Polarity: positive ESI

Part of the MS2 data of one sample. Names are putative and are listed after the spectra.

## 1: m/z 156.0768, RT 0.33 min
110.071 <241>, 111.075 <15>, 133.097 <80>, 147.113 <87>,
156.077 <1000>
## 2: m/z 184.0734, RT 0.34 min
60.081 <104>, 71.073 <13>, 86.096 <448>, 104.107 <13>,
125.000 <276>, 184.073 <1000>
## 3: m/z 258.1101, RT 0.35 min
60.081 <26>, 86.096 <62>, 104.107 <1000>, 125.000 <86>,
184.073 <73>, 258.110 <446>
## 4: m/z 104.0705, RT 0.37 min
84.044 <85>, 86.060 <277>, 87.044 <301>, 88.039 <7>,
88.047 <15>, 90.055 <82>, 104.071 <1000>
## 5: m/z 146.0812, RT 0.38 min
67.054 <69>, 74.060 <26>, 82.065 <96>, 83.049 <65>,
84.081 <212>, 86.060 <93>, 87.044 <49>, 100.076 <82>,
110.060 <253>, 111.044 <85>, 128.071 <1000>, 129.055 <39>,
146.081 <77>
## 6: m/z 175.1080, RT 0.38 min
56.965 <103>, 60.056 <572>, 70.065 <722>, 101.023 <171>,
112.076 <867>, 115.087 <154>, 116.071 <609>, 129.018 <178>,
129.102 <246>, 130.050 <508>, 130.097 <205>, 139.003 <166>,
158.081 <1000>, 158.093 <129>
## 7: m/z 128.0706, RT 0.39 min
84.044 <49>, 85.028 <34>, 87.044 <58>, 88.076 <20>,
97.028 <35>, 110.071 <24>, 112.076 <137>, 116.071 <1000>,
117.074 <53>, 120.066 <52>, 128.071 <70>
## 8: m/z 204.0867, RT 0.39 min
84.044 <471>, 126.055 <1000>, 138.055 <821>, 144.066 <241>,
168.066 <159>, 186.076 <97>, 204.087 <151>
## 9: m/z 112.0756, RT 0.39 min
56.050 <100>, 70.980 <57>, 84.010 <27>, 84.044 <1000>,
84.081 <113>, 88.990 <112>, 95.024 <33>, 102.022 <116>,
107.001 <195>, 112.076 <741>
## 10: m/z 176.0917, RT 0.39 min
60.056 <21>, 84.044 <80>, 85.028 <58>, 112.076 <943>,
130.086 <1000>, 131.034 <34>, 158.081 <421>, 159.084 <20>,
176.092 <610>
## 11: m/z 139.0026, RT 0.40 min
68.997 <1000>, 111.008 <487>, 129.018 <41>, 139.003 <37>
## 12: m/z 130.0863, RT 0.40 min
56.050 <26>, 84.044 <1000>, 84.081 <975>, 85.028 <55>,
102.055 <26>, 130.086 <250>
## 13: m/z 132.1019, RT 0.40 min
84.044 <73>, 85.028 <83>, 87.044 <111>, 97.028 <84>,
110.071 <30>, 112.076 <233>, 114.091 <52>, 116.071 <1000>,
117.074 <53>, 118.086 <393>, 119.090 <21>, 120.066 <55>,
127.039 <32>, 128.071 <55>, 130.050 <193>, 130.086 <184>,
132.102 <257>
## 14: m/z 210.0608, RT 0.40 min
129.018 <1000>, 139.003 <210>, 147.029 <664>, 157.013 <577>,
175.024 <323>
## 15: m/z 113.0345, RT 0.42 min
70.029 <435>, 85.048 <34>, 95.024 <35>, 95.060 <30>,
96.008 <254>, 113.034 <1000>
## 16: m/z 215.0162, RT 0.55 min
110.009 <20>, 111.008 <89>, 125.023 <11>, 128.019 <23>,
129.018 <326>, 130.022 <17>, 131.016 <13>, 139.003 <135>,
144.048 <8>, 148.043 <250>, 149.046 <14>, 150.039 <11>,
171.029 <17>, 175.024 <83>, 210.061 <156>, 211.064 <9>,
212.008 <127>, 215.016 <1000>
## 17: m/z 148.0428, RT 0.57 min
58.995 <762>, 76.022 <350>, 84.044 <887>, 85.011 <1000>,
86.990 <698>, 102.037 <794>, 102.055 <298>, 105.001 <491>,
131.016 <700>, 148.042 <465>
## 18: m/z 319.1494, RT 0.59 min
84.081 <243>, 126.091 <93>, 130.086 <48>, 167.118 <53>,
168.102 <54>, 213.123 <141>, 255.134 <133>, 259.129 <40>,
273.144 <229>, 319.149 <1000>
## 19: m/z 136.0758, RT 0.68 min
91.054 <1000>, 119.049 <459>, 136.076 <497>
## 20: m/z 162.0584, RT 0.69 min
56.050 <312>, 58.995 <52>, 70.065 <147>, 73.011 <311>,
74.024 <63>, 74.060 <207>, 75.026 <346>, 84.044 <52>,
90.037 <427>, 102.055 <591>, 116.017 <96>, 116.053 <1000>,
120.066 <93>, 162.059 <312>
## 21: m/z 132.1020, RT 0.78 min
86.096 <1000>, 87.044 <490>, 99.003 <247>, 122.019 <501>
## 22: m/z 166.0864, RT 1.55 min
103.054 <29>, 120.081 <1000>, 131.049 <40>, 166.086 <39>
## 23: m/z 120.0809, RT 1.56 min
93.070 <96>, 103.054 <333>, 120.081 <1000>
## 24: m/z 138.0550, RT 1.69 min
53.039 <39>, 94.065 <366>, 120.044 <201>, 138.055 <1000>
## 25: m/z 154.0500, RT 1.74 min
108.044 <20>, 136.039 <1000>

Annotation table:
1 (156.0768): Ion C6H10N3O2+, likely [M+H]+ of C6H9N3O2; structure open. (p = 0.94).
Annotated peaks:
  156.077 C6H10N3O2+ (precursor)
  110.071 C5H8N3+ (CH2O2 lost)
Structure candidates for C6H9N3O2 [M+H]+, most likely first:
  histidine, NC(Cc1c[nH]cn1)C(=O)O: 0.16
  Cc1ncc(N)n1CC(=O)O (in silico): 0.05
  none of these: 0.79
2 (184.0734): [M]+ of Phosphocholine (C5H15NO4P); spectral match. C[N+](C)(C)CCOP(=O)(O)O. Belongs to Organic nitrogen compounds > Organonitrogen compounds.
Annotated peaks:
  184.073 C5H15NO4P+ (precursor)
  125.000 C2H6O4P+ (C3H9N lost)
  104.107 C5H14NO+ choline
  86.096 C5H12N+ (H3PO4 lost)
  60.081 C3H10N+ protonated trimethylamine
3 (258.1101): Level 2: Glycero-3-phosphocholine | C8H21NO6P | [M]+ | C[N+](C)(C)CCOP(=O)(O)OCC(O)CO. (Lipids and lipid-like molecules / Glycerophospholipids).
Annotated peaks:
  258.110 C8H21NO6P+ (precursor)
  184.073 C5H15NO4P+ (C3H6O2 lost)
  125.000 C2H6O4P+
  104.107 C5H14NO+
  86.096 C5H12N+
  60.081 C3H10N+
4 (104.0705): Ion formula C4H10NO2+; adduct and structure open.
Annotated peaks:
  104.071 C4H10NO2+ (precursor)
  90.055 C3H8NO2+ (CH2 lost)
  87.044 C4H7O2+ (NH3 lost)
  86.060 C4H8NO+ (H2O lost)
5 (146.0812): Ion C6H12NO3+, likely [M+H]+ of C6H11NO3; structure open.
Annotated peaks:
  146.081 C6H12NO3+ (precursor)
  128.071 C6H10NO2+ (H2O lost)
  111.044 C6H7O2+ (H2O + NH3 lost)
  110.060 C6H8NO+ (2 H2O lost)
  100.076 C5H10NO+ (CH2O2 lost)
  87.044 C4H7O2+ (C2H5NO lost)
  86.060 C4H8NO+ (C2H4O2 lost)
  84.081 C5H10N+ (CH2O3 lost)
  83.049 C5H7O+ (CH5NO2 lost)
  82.065 C5H8N+ (CH2O2 + H2O lost)
  67.054 C5H7+ (CH5NO3 lost)
6 (175.1080): Ion formula C7H15N2O3+; adduct and structure open. Likely class: Carboxylic acids and derivatives.
Annotated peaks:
  158.081 C7H12NO3+ (NH3 lost)
  130.050 C5H8NO3+ (C2H7N lost)
  129.102 C6H13N2O+ (CH2O2 lost)
  116.071 C5H10NO2+ (C2H5NO lost)
  115.087 C5H11N2O+ (C2H4O2 lost)
  112.076 C6H10NO+ (CH5NO2 lost)
  101.023 C4H5O3+ (C3H10N2 lost)
  70.065 C4H8N+
7 (128.0706): Ion formula C6H10NO2+; adduct and structure open. (p = 0.97).
Annotated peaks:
  128.071 C6H10NO2+ (precursor)
  87.044 C4H7O2+ (C2H3N lost)
  84.044 C4H6NO+ (C2H4O lost)
8 (204.0867): Neutral formula C8H15NO6 ([M+H-H2O]+); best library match N-acetylglucosamine, SMILES CC(=O)NC1C(O)OC(CO)C(O)C1O. Belongs to Organooxygen compounds.
Annotated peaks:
  204.087 C8H14NO5+ (precursor)
  186.076 C8H12NO4+ (H2O lost)
  168.066 C8H10NO3+ (2 H2O lost)
  144.066 C6H10NO3+ (C2H4O2 lost)
  138.055 C7H8NO2+ (CH6O3 lost)
  126.055 C6H8NO2+ (C2H6O3 lost)
  84.044 C4H6NO+
9 (112.0756): Ion formula C6H10NO+; adduct and structure open.
Annotated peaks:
  112.076 C6H10NO+ (precursor)
  84.081 C5H10N+ (CO lost)
  84.044 C4H6NO+ (C2H4 lost)
  56.050 C3H6N+ (C3H4O lost)
10 (176.0917): Level 2: C7H13NO4 | [M+H]+ | CCNC(CCC(=O)O)C(=O)O.
Annotated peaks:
  176.092 C7H14NO4+ (precursor)
  158.081 C7H12NO3+ (H2O lost)
  131.034 C5H7O4+ (C2H7N lost)
  130.086 C6H12NO2+ (CH2O2 lost)
  112.076 C6H10NO+ (CH2O2 + H2O lost)
  85.028 C4H5O2+ (C3H9NO2 lost)
  84.044 C4H6NO+ (C3H8O3 lost)
11 (139.0026): Ion formula C6H3O4+; adduct and structure open. (p = 1.00).
Annotated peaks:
  139.003 C6H3O4+ (precursor)
  111.008 C5H3O3+ (CO lost)
  68.997 C3HO2+ (C3H2O2 lost)
Structure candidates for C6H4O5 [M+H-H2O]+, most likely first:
  2-hydroxy-6-oxopyran-4-carboxylic acid, O=C(O)c1cc(O)oc(=O)c1: 0.05
  4-hydroxy-6-oxopyran-3-carboxylic acid, O=C(O)c1coc(=O)cc1O: 0.05
  4-hydroxy-6-oxopyran-2-carboxylic acid, O=C(O)c1cc(O)cc(=O)o1: 0.04
  none of these: 0.86
12 (130.0863): Ion formula C6H12NO2+; adduct and structure open. Likely class: Carboxylic acids and derivatives. (p = 1.00).
Annotated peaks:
  130.086 C6H12NO2+ (precursor)
  85.028 C4H5O2+ (C2H7N lost)
  84.081 C5H10N+ (CH2O2 lost)
  84.044 C4H6NO+ (C2H6O lost)
13 (132.1019): Ion formula C6H14NO2+; adduct and structure open. (p = 0.99).
Annotated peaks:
  132.102 C6H14NO2+ (precursor)
  118.086 C5H12NO2+ (CH2 lost)
  116.071 C5H10NO2+ (CH4 lost)
  114.091 C6H12NO+ (H2O lost)
  87.044 C4H7O2+ (C2H7N lost)
  84.044 C4H6NO+ (C2H8O lost)
14 (210.0608): Citric acid, C6H8O7, [M+NH4]+, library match (level 2). SMILES O=C(O)CC(O)(CC(=O)O)C(=O)O. Compound class: Organic acids and derivatives > Carboxylic acids and derivatives.
Annotated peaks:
  175.024 C6H7O6+ (H2O + NH3 lost)
  157.013 C6H5O5+ (2 H2O + NH3 lost)
  147.029 C5H7O5+ (CH5NO2 lost)
  129.018 C5H5O4+ (CH7NO3 lost)
15 (113.0345): Ion formula C4H5N2O2+; adduct and structure open. Likely class: Diazines. Possibly formed in the source.
Annotated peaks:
  113.034 C4H5N2O2+ (precursor)
  96.008 C4H2NO2+ (NH3 lost)
  95.024 C4H3N2O+ (H2O lost)
  70.029 C3H4NO+ (HNCO lost)
16 (215.0162): Ion formula C6H8NaO7+; adduct and structure open. This ion alone may not settle the call. (p = 0.96).
Annotated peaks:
  215.016 C6H8NaO7+ (precursor)
  175.024 C6H7O6+ (HNaO lost)
  129.018 C5H5O4+ (CH3NaO3 lost)
  111.008 C5H3O3+
17 (148.0428): Ion formula C5H10NO2S+; adduct and structure open. Likely class: Carboxylic acids and derivatives. (p = 1.00).
Annotated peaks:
  148.042 C5H10NO2S+ (precursor)
  131.016 C5H7O2S+ (NH3 lost)
  105.001 C3H5O2S+ (C2H5N lost)
  102.055 C4H8NO2+ (CH2S lost)
  102.037 C4H8NS+ (CH2O2 lost)
  86.990 C3H3OS+ (C2H7NO lost)
  85.011 C4H5S+ (CH5NO2 lost)
  84.044 C4H6NO+ (CH4OS lost)
  76.022 C2H6NS+ (C3H4O2 lost)
  58.995 C2H3S+ (C3H7NO2 lost)
18 (319.1494): Ion C13H23N2O7+, likely [M+H]+ of C13H22N2O7; structure open. Likely class: Carboxylic acids and derivatives.
Annotated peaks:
  319.149 C13H23N2O7+ (precursor)
  273.144 C12H21N2O5+ (CH2O2 lost)
  259.129 C11H19N2O5+ (C2H4O2 lost)
  255.134 C12H19N2O4+ (CH2O2 + H2O lost)
  213.123 C10H17N2O3+
  168.102 C9H14NO2+
  167.118 C9H15N2O+
  130.086 C6H12NO2+
  126.091 C7H12NO+
  84.081 C5H10N+
Structure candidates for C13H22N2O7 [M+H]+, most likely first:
  CC(=O)NC(CCCCNC(CCC(=O)O)C(=O)O)C(=O)O (in silico): 0.20
  CC(=O)NCCCCC(NC(CCC(=O)O)C(=O)O)C(=O)O (in silico): 0.04
  none of these: 0.76
19 (136.0758): Ion formula C8H10NO+; adduct and structure open. Possibly formed in the source.
Annotated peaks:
  136.076 C8H10NO+ (precursor)
  119.049 C8H7O+ (NH3 lost)
  91.054 C7H7+ (CH3NO lost)
20 (162.0584): Ion formula C6H12NO2S+; adduct and structure open.
Annotated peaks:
  162.059 C6H12NO2S+ (precursor)
  116.053 C5H10NS+ (CH2O2 lost)
  116.017 C4H6NOS+ (C2H6O lost)
  102.055 C4H8NO2+ (C2H4S lost)
  90.037 C3H8NS+ (C3H4O2 lost)
  84.044 C4H6NO+ (C2H6OS lost)
  75.026 C3H7S+ (C3H5NO2 lost)
  74.060 C3H8NO+ (C3H4OS lost)
  74.024 C2H4NO2+ (C4H8S lost)
  73.011 C3H5S+ (C3H7NO2 lost)
  70.065 C4H8N+ (C2H4O2S lost)
  58.995 C2H3S+
  56.050 C3H6N+
21 (132.1020): Ion C6H14NO2+, likely [M+H]+ of C6H13NO2; structure open. Likely class: Carboxylic acids and derivatives.
Annotated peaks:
  87.044 C4H7O2+ (C2H7N lost)
  86.096 C5H12N+ (CH2O2 lost)
Structure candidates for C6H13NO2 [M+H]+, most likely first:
  2-(ethylamino)-2-methylpropanoic acid, CCNC(C)(C)C(=O)O: 0.11
  Isoleucine, CCC(C)C(N)C(=O)O: 0.05
  none of these: 0.84
22 (166.0864): C9H11NO2, seen as [M+H]+. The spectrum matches Phenylalanine, NC(Cc1ccccc1)C(=O)O (MSI level 2). Compound class: Carboxylic acids and derivatives.
Annotated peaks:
  166.086 C9H12NO2+ (precursor)
  131.049 C9H7O+ (H2O + NH3 lost)
  120.081 C8H10N+ (CH2O2 lost)
  103.054 C8H7+ (CH5NO2 lost)
23 (120.0809): Ion formula C8H10N+; adduct and structure open. Possibly formed in the source. (p = 1.00).
Annotated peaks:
  120.081 C8H10N+ (precursor)
  103.054 C8H7+ (NH3 lost)
  93.070 C7H9+ (HCN lost)
24 (138.0550): Ion formula C7H8NO2+; adduct and structure open.
Annotated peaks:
  138.055 C7H8NO2+ (precursor)
  120.044 C7H6NO+ (H2O lost)
  94.065 C6H8N+ (CO2 lost)
  53.039 C4H5+ (C3H3NO2 lost)
25 (154.0500): Ion C7H8NO3+, likely [M+H]+ of C7H7NO3; structure open. Likely class: Benzene and substituted derivatives.
Annotated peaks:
  136.039 C7H6NO2+ (H2O lost)
Structure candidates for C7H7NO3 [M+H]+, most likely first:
  5-Aminosalicylic acid, Nc1ccc(O)c(C(=O)O)c1: 0.18
  3-Hydroxyanthranilic acid, Nc1c(O)cccc1C(=O)O: 0.06
  2-Amino-5-hydroxybenzoic acid, Nc1ccc(O)cc1C(=O)O: 0.04
  none of these: 0.72
